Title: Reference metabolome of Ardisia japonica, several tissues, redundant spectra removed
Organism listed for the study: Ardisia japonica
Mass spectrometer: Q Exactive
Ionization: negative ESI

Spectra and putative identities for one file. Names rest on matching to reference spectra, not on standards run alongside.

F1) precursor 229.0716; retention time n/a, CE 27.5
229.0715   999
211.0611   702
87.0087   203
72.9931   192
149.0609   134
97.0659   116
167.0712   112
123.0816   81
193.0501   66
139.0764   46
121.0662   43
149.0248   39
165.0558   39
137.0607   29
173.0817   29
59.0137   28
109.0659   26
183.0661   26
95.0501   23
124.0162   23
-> C10H13O6-; most likely C10H14O6 as [M-H]-. No structure assigned.
Annotated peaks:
72.9931 C2HO3-
87.0087 C3H3O3-
97.0659 C6H9O-
121.0662 C8H9O-
123.0816 C8H11O-
137.0607 C8H9O2- loss of C2H4O4
139.0764 C8H11O2- loss of C2H2O4
149.0248 C8H5O3- loss of C2H8O3
149.0609 C9H9O2- loss of CH4O4
165.0558 C9H9O3- loss of CH2O2 + H2O
167.0712 C9H11O3- loss of CH2O3
173.0817 C8H13O4- loss of C2O2
193.0501 C10H9O4- loss of 2 H2O
211.0611 C10H11O5- loss of H2O
229.0715 C10H13O6- precursor

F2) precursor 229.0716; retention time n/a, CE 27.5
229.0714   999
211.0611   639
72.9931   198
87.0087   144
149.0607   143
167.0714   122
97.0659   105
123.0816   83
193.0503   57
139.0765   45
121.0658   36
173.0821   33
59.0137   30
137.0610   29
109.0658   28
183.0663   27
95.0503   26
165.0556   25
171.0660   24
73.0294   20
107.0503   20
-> C10H13O6-; most likely C10H14O6 as [M-H]-. No structure assigned.
Annotated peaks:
59.0137 C2H3O2-
72.9931 C2HO3-
87.0087 C3H3O3-
95.0503 C6H7O-
97.0659 C6H9O-
109.0658 C7H9O-
121.0658 C8H9O-
123.0816 C8H11O-
137.0610 C8H9O2- loss of C2H4O4
139.0765 C8H11O2- loss of C2H2O4
149.0607 C9H9O2- loss of CH4O4
167.0714 C9H11O3- loss of CH2O3
173.0821 C8H13O4- loss of C2O2
183.0663 C9H11O4- loss of CH2O2
193.0503 C10H9O4- loss of 2 H2O
211.0611 C10H11O5- loss of H2O
229.0714 C10H13O6- precursor

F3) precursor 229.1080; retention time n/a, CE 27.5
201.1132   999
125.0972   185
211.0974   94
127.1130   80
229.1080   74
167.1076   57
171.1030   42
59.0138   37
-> C11H17O5-; most likely C11H18O5 as [M-H]-. No structure assigned.
Annotated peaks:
125.0972 C8H13O-
127.1130 C8H15O-
167.1076 C10H15O2- loss of CH2O3
171.1030 C9H15O3- loss of C2H2O2
201.1132 C10H17O4- loss of CO
211.0974 C11H15O4- loss of H2O
229.1080 C11H17O5- precursor

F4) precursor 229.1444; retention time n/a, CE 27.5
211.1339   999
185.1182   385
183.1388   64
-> The ion is C12H21O4-.
Annotated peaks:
183.1388 C11H19O2- loss of CH2O2
185.1182 C10H17O3- loss of C2H4O
211.1339 C12H19O3- loss of H2O

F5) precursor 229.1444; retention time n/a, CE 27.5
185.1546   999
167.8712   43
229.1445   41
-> The ion is C12H21O4-. Class: Fatty Acyls.
Annotated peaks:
185.1546 C11H21O2- loss of CO2
229.1445 C12H21O4- precursor

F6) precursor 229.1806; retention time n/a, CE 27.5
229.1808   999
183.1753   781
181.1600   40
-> The ion is C13H25O3-.
Annotated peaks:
181.1600 C12H21O- loss of CH4O2
183.1753 C12H23O- loss of CH2O2
229.1808 C13H25O3- precursor

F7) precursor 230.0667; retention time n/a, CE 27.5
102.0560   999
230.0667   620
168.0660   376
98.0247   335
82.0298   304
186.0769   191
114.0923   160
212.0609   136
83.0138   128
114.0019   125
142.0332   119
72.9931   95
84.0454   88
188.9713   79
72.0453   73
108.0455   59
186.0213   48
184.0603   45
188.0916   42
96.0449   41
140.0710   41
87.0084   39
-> C9H12NO6-; most likely C9H13NO6 as [M-H]-. No structure assigned.
Annotated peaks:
72.0453 C3H6NO-
72.9931 C2HO3-
82.0298 C4H4NO-
83.0138 C4H3O2-
84.0454 C4H6NO-
96.0449 C5H6NO-
98.0247 C4H4NO2-
102.0560 C4H8NO2-
108.0455 C6H6NO-
114.0923 C6H12NO-
140.0710 C7H10NO2- loss of C2H2O4
168.0660 C8H10NO3- loss of CH2O3
186.0769 C8H12NO4- loss of CO2
230.0667 C9H12NO6- precursor

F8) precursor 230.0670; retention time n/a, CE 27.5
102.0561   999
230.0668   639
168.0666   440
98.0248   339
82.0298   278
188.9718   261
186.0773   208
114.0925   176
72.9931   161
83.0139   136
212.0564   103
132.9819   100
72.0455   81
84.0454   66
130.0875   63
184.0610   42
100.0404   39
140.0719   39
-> C9H12NO6-; most likely C9H13NO6 as [M-H]-. No structure assigned.
Annotated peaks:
72.0455 C3H6NO-
72.9931 C2HO3-
82.0298 C4H4NO-
83.0139 C4H3O2-
84.0454 C4H6NO-
98.0248 C4H4NO2-
102.0561 C4H8NO2-
114.0925 C6H12NO-
130.0875 C6H12NO2- loss of C3O4
168.0666 C8H10NO3- loss of CH2O3
184.0610 C8H10NO4- loss of CH2O2
186.0773 C8H12NO4- loss of CO2
212.0564 C9H10NO5- loss of H2O
230.0668 C9H12NO6- precursor

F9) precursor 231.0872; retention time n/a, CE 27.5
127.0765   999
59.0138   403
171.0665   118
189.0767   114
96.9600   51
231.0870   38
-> The ion is C10H15O6-.
Annotated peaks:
59.0138 C2H3O2-
127.0765 C7H11O2-
171.0665 C8H11O4- loss of C2H4O2
189.0767 C8H13O5- loss of C2H2O
231.0870 C10H15O6- precursor

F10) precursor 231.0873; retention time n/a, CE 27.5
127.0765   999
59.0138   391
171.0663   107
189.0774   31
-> The ion is C10H15O6-.
Annotated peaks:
59.0138 C2H3O2-
127.0765 C7H11O2-
171.0663 C8H11O4- loss of C2H4O2

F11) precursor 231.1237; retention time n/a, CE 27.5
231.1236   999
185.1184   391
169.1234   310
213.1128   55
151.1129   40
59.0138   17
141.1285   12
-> The ion is C11H19O5-. Class: Hydroxy acids and derivatives.
Annotated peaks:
59.0138 C2H3O2-
151.1129 C10H15O- loss of CH4O4
169.1234 C10H17O2- loss of CH2O3
185.1184 C10H17O3- loss of CH2O2
213.1128 C11H17O4- loss of H2O
231.1236 C11H19O5- precursor

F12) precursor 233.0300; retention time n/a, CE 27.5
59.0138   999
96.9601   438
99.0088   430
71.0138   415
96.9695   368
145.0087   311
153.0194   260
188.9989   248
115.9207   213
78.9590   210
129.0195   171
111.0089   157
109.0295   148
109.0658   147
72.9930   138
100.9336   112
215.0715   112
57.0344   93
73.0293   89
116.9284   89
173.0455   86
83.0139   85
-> C8H9O8-; most likely C8H10O8 as [M-H]-. No structure assigned.
Annotated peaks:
57.0344 C3H5O-
59.0138 C2H3O2-
71.0138 C3H3O2-
72.9930 C2HO3-
73.0293 C3H5O2-
83.0139 C4H3O2-
99.0088 C4H3O3-
109.0295 C6H5O2-
111.0089 C5H3O3-
129.0195 C5H5O4-
153.0194 C7H5O4- loss of CH4O4

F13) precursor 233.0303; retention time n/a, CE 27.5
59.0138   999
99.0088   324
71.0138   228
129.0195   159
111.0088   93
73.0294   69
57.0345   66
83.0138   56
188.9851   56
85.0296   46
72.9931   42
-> C8H9O8-; most likely C8H10O8 as [M-H]-. No structure assigned.
Annotated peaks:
57.0345 C3H5O-
59.0138 C2H3O2-
71.0138 C3H3O2-
72.9931 C2HO3-
73.0294 C3H5O2-
83.0138 C4H3O2-
85.0296 C4H5O2-
99.0088 C4H3O3-
111.0088 C5H3O3-
129.0195 C5H5O4-

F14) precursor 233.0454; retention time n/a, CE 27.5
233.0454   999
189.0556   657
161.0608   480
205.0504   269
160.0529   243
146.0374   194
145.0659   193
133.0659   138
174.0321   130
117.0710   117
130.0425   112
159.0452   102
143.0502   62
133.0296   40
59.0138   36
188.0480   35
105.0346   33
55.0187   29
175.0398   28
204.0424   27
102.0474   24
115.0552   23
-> C12H9O5-; most likely C12H10O5 as [M-H]-. No structure assigned.
Annotated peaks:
55.0187 C3H3O-
59.0138 C2H3O2-
105.0346 C7H5O-
117.0710 C9H9-
130.0425 C9H6O-•
133.0296 C8H5O2-
133.0659 C9H9O- loss of C3O4
143.0502 C10H7O- loss of C2H2O4
145.0659 C10H9O- loss of C2O4
146.0374 C9H6O2-•
159.0452 C10H7O2- loss of C2H2O3
160.0529 C10H8O2-•
161.0608 C10H9O2- loss of C2O3
174.0321 C10H6O3-•
175.0398 C10H7O3- loss of C2H2O2
189.0556 C11H9O3- loss of CO2
205.0504 C11H9O4- loss of CO
233.0454 C12H9O5- precursor

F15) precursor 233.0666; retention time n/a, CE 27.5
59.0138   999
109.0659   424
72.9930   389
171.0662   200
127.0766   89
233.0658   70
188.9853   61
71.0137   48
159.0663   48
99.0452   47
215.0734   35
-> C9H13O7-; most likely C9H14O7 as [M-H]-. No structure assigned.
Annotated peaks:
59.0138 C2H3O2-
71.0137 C3H3O2-
72.9930 C2HO3-
99.0452 C5H7O2-
109.0659 C7H9O-
127.0766 C7H11O2-
159.0663 C7H11O4- loss of C2H2O3
171.0662 C8H11O4- loss of CH2O3
233.0658 C9H13O7- precursor

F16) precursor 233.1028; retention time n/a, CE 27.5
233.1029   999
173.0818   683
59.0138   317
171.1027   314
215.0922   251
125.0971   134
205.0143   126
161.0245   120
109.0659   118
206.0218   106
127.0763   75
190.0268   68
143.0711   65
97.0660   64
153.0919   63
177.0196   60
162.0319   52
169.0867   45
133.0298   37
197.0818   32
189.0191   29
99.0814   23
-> The ion is C10H17O6-.
Annotated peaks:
59.0138 C2H3O2-
97.0660 C6H9O-
109.0659 C7H9O-
125.0971 C8H13O-
127.0763 C7H11O2-
133.0298 C8H5O2-
143.0711 C7H11O3- loss of C3H6O3
153.0919 C9H13O2- loss of CH4O4
169.0867 C9H13O3- loss of CH2O2 + H2O
171.1027 C9H15O3- loss of CH2O3
173.0818 C8H13O4- loss of C2H4O2
197.0818 C10H13O4- loss of 2 H2O
215.0922 C10H15O5- loss of H2O
233.1029 C10H17O6- precursor

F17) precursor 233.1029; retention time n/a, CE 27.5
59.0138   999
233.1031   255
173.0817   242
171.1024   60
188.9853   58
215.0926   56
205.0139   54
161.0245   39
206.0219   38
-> The ion is C10H17O6-.
Annotated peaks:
59.0138 C2H3O2-
171.1024 C9H15O3- loss of CH2O3
173.0817 C8H13O4- loss of C2H4O2
215.0926 C10H15O5- loss of H2O
233.1031 C10H17O6- precursor

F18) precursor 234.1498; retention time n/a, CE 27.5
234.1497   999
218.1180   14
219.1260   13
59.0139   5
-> C14H20NO2-; most likely C14H21NO2 as [M-H]-. No structure assigned.
Chance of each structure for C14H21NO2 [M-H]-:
2,6-ditert-butyl-4-nitrosophenol, CC(C)(C)c1cc(N=O)cc(C(C)(C)C)c1O, p=0.41
not listed, p=0.59
Annotated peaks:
59.0139 C2H3O2-
218.1180 C13H16NO2- loss of CH4
219.1260 C13H17NO2-•
234.1497 C14H20NO2- precursor

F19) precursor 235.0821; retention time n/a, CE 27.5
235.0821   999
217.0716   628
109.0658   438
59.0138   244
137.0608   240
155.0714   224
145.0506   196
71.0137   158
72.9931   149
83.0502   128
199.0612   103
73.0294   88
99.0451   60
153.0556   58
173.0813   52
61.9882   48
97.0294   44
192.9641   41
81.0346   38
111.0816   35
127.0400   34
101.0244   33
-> C9H15O7-; most likely C9H16O7 as [M-H]-. No structure assigned.
Chance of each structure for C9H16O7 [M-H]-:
O=C(O)CCCC(O)C(O)CC(O)C(=O)O (in silico), p=0.08
O=C(O)C(O)CCCC(O)CC(O)C(=O)O (in silico), p=0.03
not listed, p=0.89
Annotated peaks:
59.0138 C2H3O2-
71.0137 C3H3O2-
72.9931 C2HO3-
73.0294 C3H5O2-
81.0346 C5H5O-
83.0502 C5H7O-
97.0294 C5H5O2-
99.0451 C5H7O2-
101.0244 C4H5O3-
109.0658 C7H9O-
111.0816 C7H11O-
127.0400 C6H7O3-
137.0608 C8H9O2- loss of CH6O5
145.0506 C6H9O4- loss of C3H6O3
153.0556 C8H9O3- loss of CH6O4
155.0714 C8H11O3- loss of CH4O4
173.0813 C8H13O4- loss of CH2O3
199.0612 C9H11O5- loss of 2 H2O
217.0716 C9H13O6- loss of H2O
235.0821 C9H15O7- precursor

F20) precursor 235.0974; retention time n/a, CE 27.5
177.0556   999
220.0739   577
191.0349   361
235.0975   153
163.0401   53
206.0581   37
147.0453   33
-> C13H15O4-; most likely C13H16O4 as [M-H]-. No structure assigned.
Annotated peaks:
163.0401 C9H7O3- loss of C4H8O
177.0556 C10H9O3- loss of C3H6O
191.0349 C10H7O4- loss of C3H8
220.0739 C12H12O4-•
235.0975 C13H15O4- precursor

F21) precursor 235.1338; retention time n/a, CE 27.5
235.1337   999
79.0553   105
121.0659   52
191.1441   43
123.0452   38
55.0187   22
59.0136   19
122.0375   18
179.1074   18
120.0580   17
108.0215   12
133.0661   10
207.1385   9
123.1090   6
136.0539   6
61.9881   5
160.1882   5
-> The ion is C14H19O3-.
Annotated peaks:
55.0187 C3H3O-
59.0136 C2H3O2-
79.0553 C6H7-
108.0215 C6H4O2-•
120.0580 C8H8O-•
121.0659 C8H9O-
122.0375 C7H6O2-•
123.0452 C7H7O2-
133.0661 C9H9O-
179.1074 C11H15O2- loss of C3H4O
191.1441 C13H19O- loss of CO2
207.1385 C13H19O2- loss of CO
235.1337 C14H19O3- precursor

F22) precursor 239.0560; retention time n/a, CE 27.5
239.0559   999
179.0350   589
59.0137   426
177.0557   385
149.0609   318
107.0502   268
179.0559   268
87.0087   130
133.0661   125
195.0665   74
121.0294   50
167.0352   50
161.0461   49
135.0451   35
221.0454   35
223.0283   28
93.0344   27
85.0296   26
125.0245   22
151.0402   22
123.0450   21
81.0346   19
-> Formula C11H12O6, ion [M-H]-. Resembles Eucomic acid (O=C(O)CC(O)(Cc1ccc(O)cc1)C(=O)O) but not peak for peak; possibly an isomer.
Annotated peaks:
87.0087 C3H3O3-
107.0502 C7H7O-
121.0294 C7H5O2-
133.0661 C9H9O-
135.0451 C8H7O2-
149.0609 C9H9O2- loss of C2H2O4
177.0557 C10H9O3- loss of CH2O3
179.0350 C9H7O4- loss of C2H4O2
195.0665 C10H11O4- loss of CO2
221.0454 C11H9O5- loss of H2O
239.0559 C11H11O6- precursor

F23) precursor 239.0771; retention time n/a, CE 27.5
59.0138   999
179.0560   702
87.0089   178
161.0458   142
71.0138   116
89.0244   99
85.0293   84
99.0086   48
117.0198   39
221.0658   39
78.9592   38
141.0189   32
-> The ion is C8H15O8-.
Annotated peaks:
59.0138 C2H3O2-
71.0138 C3H3O2-
85.0293 C4H5O2-
87.0089 C3H3O3-
89.0244 C3H5O3-
99.0086 C4H3O3-
161.0458 C6H9O5- loss of C2H6O3
179.0560 C6H11O6- loss of C2H4O2

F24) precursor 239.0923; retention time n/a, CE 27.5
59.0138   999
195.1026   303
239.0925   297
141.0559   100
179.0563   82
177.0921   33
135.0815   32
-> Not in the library, but it fragments like 12-hydroxyjasmonic acid (O=C(O)CC1CCC(=O)C1CC=CCCO) offset by +13.9793 = +O -H2. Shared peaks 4, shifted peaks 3. Likely C12H16O5, observed as [M-H]-. The link is tentative.
Annotated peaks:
59.0138 C2H3O2-
135.0815 C9H11O-
177.0921 C11H13O2- loss of CH2O3
195.1026 C11H15O3- loss of CO2
239.0925 C12H15O5- precursor

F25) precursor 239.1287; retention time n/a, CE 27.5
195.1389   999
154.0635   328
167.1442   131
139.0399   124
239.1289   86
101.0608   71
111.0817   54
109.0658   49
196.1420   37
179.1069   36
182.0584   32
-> The ion is C13H19O4-.
Annotated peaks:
101.0608 C5H9O2-
109.0658 C7H9O-
111.0817 C7H11O-
139.0399 C7H7O3-
154.0635 C8H10O3-•
167.1442 C11H19O- loss of C2O3
195.1389 C12H19O2- loss of CO2
239.1289 C13H19O4- precursor
